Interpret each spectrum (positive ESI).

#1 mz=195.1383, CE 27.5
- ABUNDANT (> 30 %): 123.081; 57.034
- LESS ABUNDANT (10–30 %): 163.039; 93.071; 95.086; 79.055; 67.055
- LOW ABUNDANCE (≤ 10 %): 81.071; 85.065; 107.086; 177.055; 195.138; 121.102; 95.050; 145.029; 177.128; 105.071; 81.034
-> Ion formula C12H19O2+; adduct and structure open.
Peaks:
- 195.138 = precursor
- 177.128 = C12H17O+ loss of H2O
- 123.081 = C8H11O+ loss of C4H8O
- 121.102 = C9H13+ loss of C3H6O2
- 107.086 = C8H11+ loss of C4H8O2
- 105.071 = C8H9+ loss of C4H10O2
- 95.086 = C7H11+ loss of C5H8O2
- 95.050 = C6H7O+ loss of C6H12O
- 93.071 = C7H9+ loss of C5H10O2
- 85.065 = C5H9O+ loss of C7H10O
- 81.071 = C6H9+ loss of C6H10O2
- 81.034 = C5H5O+ loss of C7H14O
- 79.055 = C6H7+ loss of C6H12O2
- 67.055 = C5H7+ loss of C7H12O2
- 57.034 = C3H5O+ loss of C9H14O

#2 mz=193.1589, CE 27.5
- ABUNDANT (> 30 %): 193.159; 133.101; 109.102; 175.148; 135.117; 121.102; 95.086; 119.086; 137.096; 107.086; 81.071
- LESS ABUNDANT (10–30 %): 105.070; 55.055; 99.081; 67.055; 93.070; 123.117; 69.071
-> Ion formula C13H21O+; adduct and structure open.
Candidates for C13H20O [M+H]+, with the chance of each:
- Ionone, CC(=O)C=CC1C(C)=CCCC1(C)C (12%)
- none of these (88%)
Peaks:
- 193.159 = precursor
- 175.148 = C13H19+ loss of H2O
- 137.096 = C9H13O+ loss of C4H8
- 135.117 = C10H15+ loss of C3H6O
- 133.101 = C10H13+ loss of C3H8O
- 123.117 = C9H15+ loss of C4H6O
- 121.102 = C9H13+ loss of C4H8O
- 119.086 = C9H11+ loss of C4H10O
- 109.102 = C8H13+ loss of C5H8O
- 107.086 = C8H11+ loss of C5H10O
- 105.070 = C8H9+ loss of C5H12O
- 99.081 = C6H11O+ loss of C7H10
- 95.086 = C7H11+ loss of C6H10O
- 93.070 = C7H9+ loss of C6H12O
- 81.071 = C6H9+ loss of C7H12O
- 69.071 = C5H9+ loss of C8H12O
- 67.055 = C5H7+ loss of C8H14O
- 55.055 = C4H7+ loss of C9H14O

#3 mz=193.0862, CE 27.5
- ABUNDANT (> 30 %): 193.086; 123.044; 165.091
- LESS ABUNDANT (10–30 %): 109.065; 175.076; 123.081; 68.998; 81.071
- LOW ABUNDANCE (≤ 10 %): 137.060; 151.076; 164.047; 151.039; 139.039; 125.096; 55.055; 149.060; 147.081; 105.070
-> Ion formula C11H13O3+; adduct and structure open.
Peaks:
- 193.086 = precursor
- 175.076 = C11H11O2+ loss of H2O
- 165.091 = C10H13O2+ loss of CO
- 164.047 = C9H8O3+•
- 151.076 = C9H11O2+ loss of C2H2O
- 151.039 = C8H7O3+ loss of C3H6
- 149.060 = C9H9O2+ loss of C2H4O
- 147.081 = C10H11O+ loss of CH2O2
- 139.039 = C7H7O3+ loss of C4H6
- 137.060 = C8H9O2+ loss of C3H4O
- 123.081 = C8H11O+ loss of C3H2O2
- 123.044 = C7H7O2+ loss of C4H6O
- 109.065 = C7H9O+ loss of C4H4O2
- 105.070 = C8H9+ loss of C3H4O3
- 81.071 = C6H9+ loss of C5H4O3
- 68.998 = C3HO2+ loss of C8H12O
- 55.055 = C4H7+ loss of C7H6O3

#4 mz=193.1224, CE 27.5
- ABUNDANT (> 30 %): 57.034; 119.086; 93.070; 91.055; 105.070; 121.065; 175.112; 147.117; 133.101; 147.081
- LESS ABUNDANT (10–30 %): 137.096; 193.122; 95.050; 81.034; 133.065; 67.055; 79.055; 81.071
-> Ion formula C12H17O2+; adduct and structure open.
Candidates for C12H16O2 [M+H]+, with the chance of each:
- CCC(=O)C=CC=CC=CC(=O)CC (in silico) (11%)
- none of these (89%)
Peaks:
- 193.122 = precursor
- 175.112 = C12H15O+ loss of H2O
- 147.117 = C11H15+ loss of CH2O2
- 147.081 = C10H11O+ loss of C2H6O
- 137.096 = C9H13O+ loss of C3H4O
- 133.101 = C10H13+ loss of C2H4O2
- 133.065 = C9H9O+ loss of C3H8O
- 121.065 = C8H9O+ loss of C4H8O
- 119.086 = C9H11+ loss of C3H6O2
- 105.070 = C8H9+ loss of C4H8O2
- 95.050 = C6H7O+ loss of C6H10O
- 93.070 = C7H9+ loss of C5H8O2
- 91.055 = C7H7+ loss of C5H10O2
- 81.071 = C6H9+ loss of C6H8O2
- 81.034 = C5H5O+ loss of C7H12O
- 79.055 = C6H7+ loss of C6H10O2
- 67.055 = C5H7+ loss of C7H10O2
- 57.034 = C3H5O+ loss of C9H12O

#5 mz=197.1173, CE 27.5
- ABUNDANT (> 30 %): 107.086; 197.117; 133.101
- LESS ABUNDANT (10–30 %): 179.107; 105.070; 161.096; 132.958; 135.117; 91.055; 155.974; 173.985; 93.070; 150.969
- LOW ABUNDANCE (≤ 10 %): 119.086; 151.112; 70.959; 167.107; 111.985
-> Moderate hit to Loliolide, CC1(C)CC(O)CC2(C)OC(=O)C=C12; C11H16O3 as [M+H]+. The formula is firmer than the structure.
Peaks:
- 197.117 = precursor
- 179.107 = C11H15O2+ loss of H2O
- 161.096 = C11H13O+ loss of 2 H2O
- 151.112 = C10H15O+ loss of CH2O2
- 135.117 = C10H15+ loss of CH2O3
- 133.101 = C10H13+ loss of CH2O2 + H2O
- 119.086 = C9H11+ loss of C2H6O3
- 107.086 = C8H11+ loss of C3H6O3
- 105.070 = C8H9+ loss of C3H8O3
- 93.070 = C7H9+ loss of C4H8O3
- 91.055 = C7H7+ loss of C4H10O3

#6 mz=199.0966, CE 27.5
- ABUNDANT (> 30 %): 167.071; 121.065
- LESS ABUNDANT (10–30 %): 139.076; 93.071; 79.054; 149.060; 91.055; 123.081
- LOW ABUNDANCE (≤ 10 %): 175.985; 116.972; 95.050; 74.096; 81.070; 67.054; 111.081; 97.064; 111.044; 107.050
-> Likely formula C10H14O4 ([M+H]+, ion C10H15O4+).
Peaks:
- 167.071 = C9H11O3+ loss of CH4O
- 149.060 = C9H9O2+ loss of CH6O2
- 139.076 = C8H11O2+ loss of C2H4O2
- 123.081 = C8H11O+ loss of C2H4O3
- 121.065 = C8H9O+ loss of C2H6O3
- 95.050 = C6H7O+ loss of C4H8O3
- 93.071 = C7H9+ loss of C3H6O4
- 91.055 = C7H7+ loss of C3H8O4
- 81.070 = C6H9+ loss of C4H6O4
- 79.054 = C6H7+ loss of C4H8O4

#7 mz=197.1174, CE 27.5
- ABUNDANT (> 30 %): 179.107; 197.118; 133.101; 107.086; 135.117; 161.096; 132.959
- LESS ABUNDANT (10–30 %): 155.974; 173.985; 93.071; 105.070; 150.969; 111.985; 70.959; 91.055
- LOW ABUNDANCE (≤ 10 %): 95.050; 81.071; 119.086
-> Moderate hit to Loliolide, CC1(C)CC(O)CC2(C)OC(=O)C=C12; C11H16O3 as [M+H]+. The formula is firmer than the structure. Compound class: Organoheterocyclic compounds / Benzofurans.
Peaks:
- 197.118 = precursor
- 179.107 = C11H15O2+ loss of H2O
- 161.096 = C11H13O+ loss of 2 H2O
- 135.117 = C10H15+ loss of CH2O3
- 133.101 = C10H13+ loss of CH2O2 + H2O
- 119.086 = C9H11+ loss of C2H6O3
- 107.086 = C8H11+ loss of C3H6O3
- 105.070 = C8H9+ loss of C3H8O3
- 95.050 = C6H7O+ loss of C5H10O2
- 93.071 = C7H9+ loss of C4H8O3
- 91.055 = C7H7+ loss of C4H10O3
- 81.071 = C6H9+ loss of C5H8O3

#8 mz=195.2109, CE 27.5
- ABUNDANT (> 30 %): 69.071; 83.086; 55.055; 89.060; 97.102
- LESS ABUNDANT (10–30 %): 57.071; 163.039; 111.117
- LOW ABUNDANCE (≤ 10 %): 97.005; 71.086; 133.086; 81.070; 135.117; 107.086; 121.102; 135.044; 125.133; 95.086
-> Ion formula C14H27+; adduct and structure open.
Candidates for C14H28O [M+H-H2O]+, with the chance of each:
- tetradec-7-en-6-ol, CCCCCCC=CC(O)CCCCC (9%)
- tetradec-8-en-7-ol, CCCCCC=CC(O)CCCCCC (6%)
- tetradec-3-en-2-ol, CCCCCCCCCCC=CC(C)O (5%)
- none of these (80%)
Peaks:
- 111.117 = C8H15+ loss of C6H12
- 97.102 = C7H13+ loss of C7H14
- 83.086 = C6H11+ loss of C8H16
- 81.070 = C6H9+ loss of C8H18
- 71.086 = C5H11+ loss of C9H16
- 69.071 = C5H9+ loss of C9H18
- 57.071 = C4H9+ loss of C10H18
- 55.055 = C4H7+ loss of C10H20

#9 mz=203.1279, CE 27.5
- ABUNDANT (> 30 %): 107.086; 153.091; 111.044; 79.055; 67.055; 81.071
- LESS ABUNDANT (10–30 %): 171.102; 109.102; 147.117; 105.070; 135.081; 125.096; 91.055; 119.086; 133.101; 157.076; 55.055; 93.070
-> Likely formula C10H18O4 ([M+H]+, ion C10H19O4+).
Peaks:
- 171.102 = C9H15O3+ loss of CH4O
- 153.091 = C9H13O2+ loss of CH6O2
- 135.081 = C9H11O+ loss of CH8O3
- 125.096 = C8H13O+ loss of C2H6O3
- 119.086 = C9H11+ loss of CH8O4
- 111.044 = C6H7O2+ loss of C4H12O2
- 109.102 = C8H13+ loss of C2H6O4
- 107.086 = C8H11+ loss of C2H8O4
- 105.070 = C8H9+ loss of C2H10O4
- 93.070 = C7H9+ loss of C3H10O4
- 91.055 = C7H7+ loss of C3H12O4
- 81.071 = C6H9+ loss of C4H10O4
- 79.055 = C6H7+ loss of C4H12O4
- 67.055 = C5H7+ loss of C5H12O4
- 55.055 = C4H7+ loss of C6H12O4

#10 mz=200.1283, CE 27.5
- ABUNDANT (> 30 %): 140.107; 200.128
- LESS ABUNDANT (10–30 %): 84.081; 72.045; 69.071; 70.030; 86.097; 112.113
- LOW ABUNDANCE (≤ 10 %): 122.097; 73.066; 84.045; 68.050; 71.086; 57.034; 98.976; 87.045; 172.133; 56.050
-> Ion formula C10H18NO3+; adduct and structure open.
Peaks:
- 200.128 = precursor
- 140.107 = C8H14NO+ loss of C2H4O2
- 122.097 = C8H12N+ loss of C2H6O3
- 112.113 = C7H14N+ loss of C3H4O3
- 86.097 = C5H12N+ loss of C5H6O3
- 84.081 = C5H10N+ loss of C5H8O3
- 84.045 = C4H6NO+ loss of C6H12O2
- 73.066 = C4H9O+ loss of C6H9NO2
- 72.045 = C3H6NO+ loss of C7H12O2
- 71.086 = C5H11+ loss of C5H7NO3
- 70.030 = C3H4NO+ loss of C7H14O2
- 69.071 = C5H9+ loss of C5H9NO3
- 68.050 = C4H6N+ loss of C6H12O3

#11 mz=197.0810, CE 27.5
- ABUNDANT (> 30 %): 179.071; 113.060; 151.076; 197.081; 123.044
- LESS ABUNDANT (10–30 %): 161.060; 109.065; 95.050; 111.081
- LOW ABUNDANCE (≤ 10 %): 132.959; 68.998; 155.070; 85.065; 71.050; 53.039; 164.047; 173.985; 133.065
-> Likely formula C10H12O4 ([M+H]+, ion C10H13O4+).
Peaks:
- 197.081 = precursor
- 179.071 = C10H11O3+ loss of H2O
- 161.060 = C10H9O2+ loss of 2 H2O
- 155.070 = C8H11O3+ loss of C2H2O
- 151.076 = C9H11O2+ loss of CH2O2
- 133.065 = C9H9O+ loss of CH2O2 + H2O
- 123.044 = C7H7O2+ loss of C3H6O2
- 113.060 = C6H9O2+ loss of C4H4O2
- 111.081 = C7H11O+ loss of C3H2O3
- 109.065 = C7H9O+ loss of C3H4O3
- 95.050 = C6H7O+ loss of C4H6O3
- 85.065 = C5H9O+ loss of C5H4O3
- 71.050 = C4H7O+ loss of C6H6O3
- 68.998 = C3HO2+ loss of C7H12O2
- 53.039 = C4H5+ loss of C6H8O4

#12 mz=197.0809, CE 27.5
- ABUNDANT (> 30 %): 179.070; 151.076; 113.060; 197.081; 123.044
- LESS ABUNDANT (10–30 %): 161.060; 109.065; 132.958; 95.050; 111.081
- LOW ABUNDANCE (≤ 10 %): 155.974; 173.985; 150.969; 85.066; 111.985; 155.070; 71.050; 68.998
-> Likely formula C10H12O4 ([M+H]+, ion C10H13O4+).
Peaks:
- 197.081 = precursor
- 179.070 = C10H11O3+ loss of H2O
- 161.060 = C10H9O2+ loss of 2 H2O
- 155.070 = C8H11O3+ loss of C2H2O
- 151.076 = C9H11O2+ loss of CH2O2
- 123.044 = C7H7O2+ loss of C3H6O2
- 113.060 = C6H9O2+ loss of C4H4O2
- 111.081 = C7H11O+ loss of C3H2O3
- 109.065 = C7H9O+ loss of C3H4O3
- 95.050 = C6H7O+ loss of C4H6O3
- 85.066 = C5H9O+ loss of C5H4O3
- 71.050 = C4H7O+ loss of C6H6O3
- 68.998 = C3HO2+ loss of C7H12O2

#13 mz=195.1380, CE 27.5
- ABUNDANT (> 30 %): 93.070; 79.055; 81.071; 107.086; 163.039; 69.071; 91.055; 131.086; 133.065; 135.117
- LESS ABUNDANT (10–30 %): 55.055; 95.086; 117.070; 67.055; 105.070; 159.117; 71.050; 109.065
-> Ion formula C12H19O2+; adduct and structure open.
Peaks:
- 159.117 = C12H15+ loss of 2 H2O
- 135.117 = C10H15+ loss of C2H4O2
- 133.065 = C9H9O+ loss of C3H10O
- 131.086 = C10H11+ loss of C2H8O2
- 117.070 = C9H9+ loss of C3H10O2
- 109.065 = C7H9O+ loss of C5H10O
- 107.086 = C8H11+ loss of C4H8O2
- 105.070 = C8H9+ loss of C4H10O2
- 95.086 = C7H11+ loss of C5H8O2
- 93.070 = C7H9+ loss of C5H10O2
- 91.055 = C7H7+ loss of C5H12O2
- 81.071 = C6H9+ loss of C6H10O2
- 79.055 = C6H7+ loss of C6H12O2
- 71.050 = C4H7O+ loss of C8H12O
- 69.071 = C5H9+ loss of C7H10O2
- 67.055 = C5H7+ loss of C7H12O2
- 55.055 = C4H7+ loss of C8H12O2

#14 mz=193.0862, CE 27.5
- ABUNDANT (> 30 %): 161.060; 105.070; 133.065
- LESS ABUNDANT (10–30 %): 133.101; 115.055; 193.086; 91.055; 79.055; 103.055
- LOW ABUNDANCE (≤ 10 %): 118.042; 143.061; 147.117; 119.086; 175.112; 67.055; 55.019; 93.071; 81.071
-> Ion formula C11H13O3+; adduct and structure open.
Peaks:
- 193.086 = precursor
- 161.060 = C10H9O2+ loss of CH4O
- 133.065 = C9H9O+ loss of C2H4O2
- 119.086 = C9H11+ loss of C2H2O3
- 115.055 = C9H7+ loss of C2H6O3
- 105.070 = C8H9+ loss of C3H4O3
- 103.055 = C8H7+ loss of C3H6O3
- 91.055 = C7H7+ loss of C4H6O3
- 79.055 = C6H7+ loss of C5H6O3
- 67.055 = C5H7+ loss of C6H6O3

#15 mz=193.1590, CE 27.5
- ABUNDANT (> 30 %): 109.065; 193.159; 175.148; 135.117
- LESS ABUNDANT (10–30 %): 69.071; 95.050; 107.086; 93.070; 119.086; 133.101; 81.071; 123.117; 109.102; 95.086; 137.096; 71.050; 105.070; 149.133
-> Ion formula C13H21O+; adduct and structure open.
Candidates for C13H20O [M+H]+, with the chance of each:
- Ionone, CC(=O)C=CC1C(C)=CCCC1(C)C (39%)
- pseudoionone, CC(=O)C=CC=C(C)CCC=C(C)C (10%)
- 7-methyl-4-propan-2-yl-1,3,3a,4,5,7a-hexahydroinden-2-one, CC1=CCC(C(C)C)C2CC(=O)CC12 (4%)
- none of these (47%)
Peaks:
- 193.159 = precursor
- 175.148 = C13H19+ loss of H2O
- 149.133 = C11H17+ loss of C2H4O
- 137.096 = C9H13O+ loss of C4H8
- 135.117 = C10H15+ loss of C3H6O
- 133.101 = C10H13+ loss of C3H8O
- 123.117 = C9H15+ loss of C4H6O
- 119.086 = C9H11+ loss of C4H10O
- 109.102 = C8H13+ loss of C5H8O
- 109.065 = C7H9O+ loss of C6H12
- 107.086 = C8H11+ loss of C5H10O
- 105.070 = C8H9+ loss of C5H12O
- 95.086 = C7H11+ loss of C6H10O
- 95.050 = C6H7O+ loss of C7H14
- 93.070 = C7H9+ loss of C6H12O
- 81.071 = C6H9+ loss of C7H12O
- 71.050 = C4H7O+ loss of C9H14
- 69.071 = C5H9+ loss of C8H12O

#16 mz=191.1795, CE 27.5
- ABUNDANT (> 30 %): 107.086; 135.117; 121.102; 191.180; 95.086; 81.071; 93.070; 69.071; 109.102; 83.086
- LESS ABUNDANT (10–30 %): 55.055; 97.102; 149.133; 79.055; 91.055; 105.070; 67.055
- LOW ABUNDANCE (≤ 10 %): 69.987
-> Ion formula C14H23+; adduct and structure open.
Peaks:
- 191.180 = precursor
- 149.133 = C11H17+ loss of C3H6
- 135.117 = C10H15+ loss of C4H8
- 121.102 = C9H13+ loss of C5H10
- 109.102 = C8H13+ loss of C6H10
- 107.086 = C8H11+ loss of C6H12
- 105.070 = C8H9+ loss of C6H14
- 97.102 = C7H13+ loss of C7H10
- 95.086 = C7H11+ loss of C7H12
- 93.070 = C7H9+ loss of C7H14
- 91.055 = C7H7+ loss of C7H16
- 83.086 = C6H11+ loss of C8H12
- 81.071 = C6H9+ loss of C8H14
- 79.055 = C6H7+ loss of C8H16
- 69.071 = C5H9+ loss of C9H14
- 67.055 = C5H7+ loss of C9H16
- 55.055 = C4H7+ loss of C10H16

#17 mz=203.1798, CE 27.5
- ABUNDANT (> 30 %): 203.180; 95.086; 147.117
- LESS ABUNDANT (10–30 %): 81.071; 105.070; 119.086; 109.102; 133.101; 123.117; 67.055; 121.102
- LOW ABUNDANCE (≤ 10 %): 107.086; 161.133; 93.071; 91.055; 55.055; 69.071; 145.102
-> Ion formula C15H23+; adduct and structure open.
Peaks:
- 203.180 = precursor
- 161.133 = C12H17+ loss of C3H6
- 147.117 = C11H15+ loss of C4H8
- 145.102 = C11H13+ loss of C4H10
- 133.101 = C10H13+ loss of C5H10
- 123.117 = C9H15+ loss of C6H8
- 121.102 = C9H13+ loss of C6H10
- 119.086 = C9H11+ loss of C6H12
- 109.102 = C8H13+ loss of C7H10
- 107.086 = C8H11+ loss of C7H12
- 105.070 = C8H9+ loss of C7H14
- 95.086 = C7H11+ loss of C8H12
- 93.071 = C7H9+ loss of C8H14
- 91.055 = C7H7+ loss of C8H16
- 81.071 = C6H9+ loss of C9H14
- 69.071 = C5H9+ loss of C10H14
- 67.055 = C5H7+ loss of C10H16
- 55.055 = C4H7+ loss of C11H16

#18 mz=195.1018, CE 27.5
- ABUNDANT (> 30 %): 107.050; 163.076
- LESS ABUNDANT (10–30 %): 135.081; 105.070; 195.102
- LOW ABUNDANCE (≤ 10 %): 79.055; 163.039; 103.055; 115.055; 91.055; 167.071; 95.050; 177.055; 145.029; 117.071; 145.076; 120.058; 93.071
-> Likely formula C11H14O3 ([M+H]+, ion C11H15O3+).
Candidates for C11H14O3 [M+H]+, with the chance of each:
- 2,6-Dimethoxy-4-(1-propenyl)phenol, CC=Cc1cc(OC)c(O)c(OC)c1 (32%)
- 2,4-dimethoxy-6-[(E)-prop-1-enyl]phenol, CC=Cc1cc(OC)cc(OC)c1O (4%)
- none of these (64%)
Peaks:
- 195.102 = precursor
- 167.071 = C9H11O3+ loss of C2H4
- 163.076 = C10H11O2+ loss of CH4O
- 135.081 = C9H11O+ loss of C2H4O2
- 115.055 = C9H7+ loss of C2H8O3
- 107.050 = C7H7O+ loss of C4H8O2
- 105.070 = C8H9+ loss of C3H6O3
- 103.055 = C8H7+ loss of C3H8O3
- 91.055 = C7H7+ loss of C4H8O3
- 79.055 = C6H7+ loss of C5H8O3

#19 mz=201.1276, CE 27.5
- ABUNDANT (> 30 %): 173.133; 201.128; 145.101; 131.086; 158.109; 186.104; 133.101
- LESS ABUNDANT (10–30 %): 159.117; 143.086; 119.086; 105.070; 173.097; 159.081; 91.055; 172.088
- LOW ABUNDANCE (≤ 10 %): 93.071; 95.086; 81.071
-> Ion formula C14H17O+; adduct and structure open.
Peaks:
- 201.128 = precursor
- 186.104 = C13H14O+•
- 173.133 = C13H17+ loss of CO
- 173.097 = C12H13O+ loss of C2H4
- 172.088 = C12H12O+•
- 159.117 = C12H15+ loss of C2H2O
- 159.081 = C11H11O+ loss of C3H6
- 158.109 = C12H14+•
- 145.101 = C11H13+ loss of C3H4O
- 143.086 = C11H11+ loss of C3H6O
- 133.101 = C10H13+ loss of C4H4O
- 131.086 = C10H11+ loss of C4H6O
- 119.086 = C9H11+ loss of C5H6O
- 105.070 = C8H9+ loss of C6H8O
- 95.086 = C7H11+ loss of C7H6O
- 93.071 = C7H9+ loss of C7H8O
- 91.055 = C7H7+ loss of C7H10O
- 81.071 = C6H9+ loss of C8H8O

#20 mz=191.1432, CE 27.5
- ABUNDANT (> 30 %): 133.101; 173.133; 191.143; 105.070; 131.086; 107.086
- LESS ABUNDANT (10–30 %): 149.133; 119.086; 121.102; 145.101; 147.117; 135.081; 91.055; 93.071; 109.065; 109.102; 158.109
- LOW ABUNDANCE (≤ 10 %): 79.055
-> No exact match. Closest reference: Dihydrojasmonic Acid, CCCCCC1C(=O)CCC1CC(=O)O ([M+H-2H2O]+ 177.1274), shifted by +14.0157 (+CH2). Ion formula C13H19O+. Most simply one more CH2 (methylated form or homolog), position undetermined. Treat the relationship as a lead only.
Peaks:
- 191.143 = precursor
- 173.133 = C13H17+ loss of H2O
- 158.109 = C12H14+•
- 149.133 = C11H17+ loss of C2H2O
- 147.117 = C11H15+ loss of C2H4O
- 145.101 = C11H13+ loss of C2H6O
- 135.081 = C9H11O+ loss of C4H8
- 133.101 = C10H13+ loss of C3H6O
- 131.086 = C10H11+ loss of C3H8O
- 121.102 = C9H13+ loss of C4H6O
- 119.086 = C9H11+ loss of C4H8O
- 109.102 = C8H13+ loss of C5H6O
- 109.065 = C7H9O+ loss of C6H10
- 107.086 = C8H11+ loss of C5H8O
- 105.070 = C8H9+ loss of C5H10O
- 93.071 = C7H9+ loss of C6H10O
- 91.055 = C7H7+ loss of C6H12O
- 79.055 = C6H7+ loss of C7H12O

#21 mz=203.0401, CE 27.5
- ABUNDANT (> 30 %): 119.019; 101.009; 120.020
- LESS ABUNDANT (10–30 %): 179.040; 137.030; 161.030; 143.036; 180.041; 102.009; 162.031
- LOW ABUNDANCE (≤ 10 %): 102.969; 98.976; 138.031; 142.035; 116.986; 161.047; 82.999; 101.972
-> Not annotated.

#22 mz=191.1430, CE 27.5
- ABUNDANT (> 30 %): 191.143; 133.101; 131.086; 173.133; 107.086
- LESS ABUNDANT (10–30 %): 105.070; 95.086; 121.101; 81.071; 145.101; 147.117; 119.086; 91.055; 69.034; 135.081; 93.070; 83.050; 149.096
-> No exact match. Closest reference: Dihydrojasmonic Acid, CCCCCC1C(=O)CCC1CC(=O)O ([M+H-2H2O]+ 177.1274), shifted by +14.0157 (+CH2). Ion formula C13H19O+. Suggests one more CH2 (methylated form or homolog). Treat the relationship as a lead only.
Peaks:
- 191.143 = precursor
- 173.133 = C13H17+ loss of H2O
- 149.096 = C10H13O+ loss of C3H6
- 147.117 = C11H15+ loss of C2H4O
- 145.101 = C11H13+ loss of C2H6O
- 135.081 = C9H11O+ loss of C4H8
- 133.101 = C10H13+ loss of C3H6O
- 131.086 = C10H11+ loss of C3H8O
- 121.101 = C9H13+ loss of C4H6O
- 119.086 = C9H11+ loss of C4H8O
- 107.086 = C8H11+ loss of C5H8O
- 105.070 = C8H9+ loss of C5H10O
- 95.086 = C7H11+ loss of C6H8O
- 93.070 = C7H9+ loss of C6H10O
- 91.055 = C7H7+ loss of C6H12O
- 83.050 = C5H7O+ loss of C8H12
- 81.071 = C6H9+ loss of C7H10O
- 69.034 = C4H5O+ loss of C9H14

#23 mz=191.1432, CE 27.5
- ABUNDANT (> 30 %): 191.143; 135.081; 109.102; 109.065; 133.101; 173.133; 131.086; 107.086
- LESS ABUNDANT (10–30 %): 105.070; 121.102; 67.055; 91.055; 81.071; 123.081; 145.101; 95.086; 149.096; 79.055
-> Ion formula C13H19O+; adduct and structure open.
Candidates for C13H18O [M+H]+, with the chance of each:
- 4-(2,6,6-trimethylcyclohex-2-en-1-ylidene)but-3-en-2-one, CC(=O)C=C=C1C(C)=CCCC1(C)C (23%)
- 4-(6,6-dimethyl-2-bicyclo[3.1.1]hept-2-enyl)but-3-en-2-one, CC(=O)C=CC1=CCC2CC1C2(C)C (8%)
- none of these (69%)
Peaks:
- 191.143 = precursor
- 173.133 = C13H17+ loss of H2O
- 149.096 = C10H13O+ loss of C3H6
- 145.101 = C11H13+ loss of C2H6O
- 135.081 = C9H11O+ loss of C4H8
- 133.101 = C10H13+ loss of C3H6O
- 131.086 = C10H11+ loss of C3H8O
- 123.081 = C8H11O+ loss of C5H8
- 121.102 = C9H13+ loss of C4H6O
- 109.102 = C8H13+ loss of C5H6O
- 109.065 = C7H9O+ loss of C6H10
- 107.086 = C8H11+ loss of C5H8O
- 105.070 = C8H9+ loss of C5H10O
- 95.086 = C7H11+ loss of C6H8O
- 91.055 = C7H7+ loss of C6H12O
- 81.071 = C6H9+ loss of C7H10O
- 79.055 = C6H7+ loss of C7H12O
- 67.055 = C5H7+ loss of C8H12O

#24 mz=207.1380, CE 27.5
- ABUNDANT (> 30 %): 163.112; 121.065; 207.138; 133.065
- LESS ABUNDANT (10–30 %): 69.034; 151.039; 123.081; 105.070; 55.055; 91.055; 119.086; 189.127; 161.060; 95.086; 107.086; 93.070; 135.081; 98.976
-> Ion formula C13H19O2+; adduct and structure open.
Peaks:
- 207.138 = precursor
- 189.127 = C13H17O+ loss of H2O
- 163.112 = C11H15O+ loss of C2H4O
- 135.081 = C9H11O+ loss of C4H8O
- 133.065 = C9H9O+ loss of C4H10O
- 123.081 = C8H11O+ loss of C5H8O
- 121.065 = C8H9O+ loss of C5H10O
- 119.086 = C9H11+ loss of C4H8O2
- 107.086 = C8H11+ loss of C5H8O2
- 105.070 = C8H9+ loss of C5H10O2
- 95.086 = C7H11+ loss of C6H8O2
- 93.070 = C7H9+ loss of C6H10O2
- 91.055 = C7H7+ loss of C6H12O2
- 69.034 = C4H5O+ loss of C9H14O
- 55.055 = C4H7+ loss of C9H12O2

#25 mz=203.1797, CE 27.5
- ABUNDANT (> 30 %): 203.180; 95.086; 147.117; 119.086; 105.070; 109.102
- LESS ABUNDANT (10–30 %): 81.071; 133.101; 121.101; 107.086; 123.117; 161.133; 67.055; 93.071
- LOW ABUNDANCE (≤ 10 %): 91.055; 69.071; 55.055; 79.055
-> Ion formula C15H23+; adduct and structure open.
Peaks:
- 203.180 = precursor
- 161.133 = C12H17+ loss of C3H6
- 147.117 = C11H15+ loss of C4H8
- 133.101 = C10H13+ loss of C5H10
- 123.117 = C9H15+ loss of C6H8
- 121.101 = C9H13+ loss of C6H10
- 119.086 = C9H11+ loss of C6H12
- 109.102 = C8H13+ loss of C7H10
- 107.086 = C8H11+ loss of C7H12
- 105.070 = C8H9+ loss of C7H14
- 95.086 = C7H11+ loss of C8H12
- 93.071 = C7H9+ loss of C8H14
- 91.055 = C7H7+ loss of C8H16
- 81.071 = C6H9+ loss of C9H14
- 79.055 = C6H7+ loss of C9H16
- 69.071 = C5H9+ loss of C10H14
- 67.055 = C5H7+ loss of C10H16
- 55.055 = C4H7+ loss of C11H16

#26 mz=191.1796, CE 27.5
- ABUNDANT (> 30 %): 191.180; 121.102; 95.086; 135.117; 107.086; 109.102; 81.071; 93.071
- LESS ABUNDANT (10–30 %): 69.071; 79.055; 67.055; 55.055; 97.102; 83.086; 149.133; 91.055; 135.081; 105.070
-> Ion formula C14H23+; adduct and structure open.
Peaks:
- 191.180 = precursor
- 149.133 = C11H17+ loss of C3H6
- 135.117 = C10H15+ loss of C4H8
- 121.102 = C9H13+ loss of C5H10
- 109.102 = C8H13+ loss of C6H10
- 107.086 = C8H11+ loss of C6H12
- 105.070 = C8H9+ loss of C6H14
- 97.102 = C7H13+ loss of C7H10
- 95.086 = C7H11+ loss of C7H12
- 93.071 = C7H9+ loss of C7H14
- 91.055 = C7H7+ loss of C7H16
- 83.086 = C6H11+ loss of C8H12
- 81.071 = C6H9+ loss of C8H14
- 79.055 = C6H7+ loss of C8H16
- 69.071 = C5H9+ loss of C9H14
- 67.055 = C5H7+ loss of C9H16
- 55.055 = C4H7+ loss of C10H16

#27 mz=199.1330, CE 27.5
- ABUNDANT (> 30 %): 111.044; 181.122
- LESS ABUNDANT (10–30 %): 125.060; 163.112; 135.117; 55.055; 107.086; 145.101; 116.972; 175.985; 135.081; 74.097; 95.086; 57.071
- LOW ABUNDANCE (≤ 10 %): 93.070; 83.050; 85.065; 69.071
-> Ion formula C11H19O3+; adduct and structure open.
Peaks:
- 181.122 = C11H17O2+ loss of H2O
- 163.112 = C11H15O+ loss of 2 H2O
- 145.101 = C11H13+ loss of 3 H2O
- 135.117 = C10H15+ loss of CH2O2 + H2O
- 135.081 = C9H11O+ loss of C2H8O2
- 125.060 = C7H9O2+ loss of C4H10O
- 111.044 = C6H7O2+ loss of C5H12O
- 107.086 = C8H11+ loss of C3H8O3
- 95.086 = C7H11+ loss of C4H8O3
- 93.070 = C7H9+ loss of C4H10O3
- 85.065 = C5H9O+ loss of C6H10O2
- 83.050 = C5H7O+ loss of C6H12O2
- 69.071 = C5H9+ loss of C6H10O3
- 57.071 = C4H9+ loss of C7H10O3
- 55.055 = C4H7+ loss of C7H12O3

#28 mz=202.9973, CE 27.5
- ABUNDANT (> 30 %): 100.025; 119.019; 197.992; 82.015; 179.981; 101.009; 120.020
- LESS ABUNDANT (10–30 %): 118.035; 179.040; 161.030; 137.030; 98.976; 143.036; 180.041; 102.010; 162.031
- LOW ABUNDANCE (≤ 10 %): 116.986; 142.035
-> Unassigned.

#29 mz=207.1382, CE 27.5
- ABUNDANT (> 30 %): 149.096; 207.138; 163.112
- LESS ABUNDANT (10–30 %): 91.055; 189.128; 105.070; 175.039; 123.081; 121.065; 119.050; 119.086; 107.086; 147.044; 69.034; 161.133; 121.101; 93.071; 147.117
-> Likely formula C13H18O2 ([M+H]+, ion C13H19O2+).
Candidates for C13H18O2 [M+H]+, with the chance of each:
- 4-Oxo-b-ionone, CC(=O)C=CC1=C(C)C(=O)CCC1(C)C (7%)
- CC1=CCC2(O1)C(C)=CC(=O)CC2(C)C (6%)
- 3,5,5-trimethyl-4-[(E)-3-oxobut-1-enyl]cyclohex-3-en-1-one, CC(=O)C=CC1=C(C)CC(=O)CC1(C)C (5%)
- none of these (82%)
Peaks:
- 207.138 = precursor
- 189.128 = C13H17O+ loss of H2O
- 163.112 = C11H15O+ loss of C2H4O
- 161.133 = C12H17+ loss of CH2O2
- 149.096 = C10H13O+ loss of C3H6O
- 147.117 = C11H15+ loss of C2H4O2
- 123.081 = C8H11O+ loss of C5H8O
- 121.101 = C9H13+ loss of C4H6O2
- 121.065 = C8H9O+ loss of C5H10O
- 119.086 = C9H11+ loss of C4H8O2
- 119.050 = C8H7O+ loss of C5H12O
- 107.086 = C8H11+ loss of C5H8O2
- 105.070 = C8H9+ loss of C5H10O2
- 93.071 = C7H9+ loss of C6H10O2
- 91.055 = C7H7+ loss of C6H12O2
- 69.034 = C4H5O+ loss of C9H14O

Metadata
Organism listed for the study: Biancaea decapetala
Acquired on: Q Exactive
Dataset: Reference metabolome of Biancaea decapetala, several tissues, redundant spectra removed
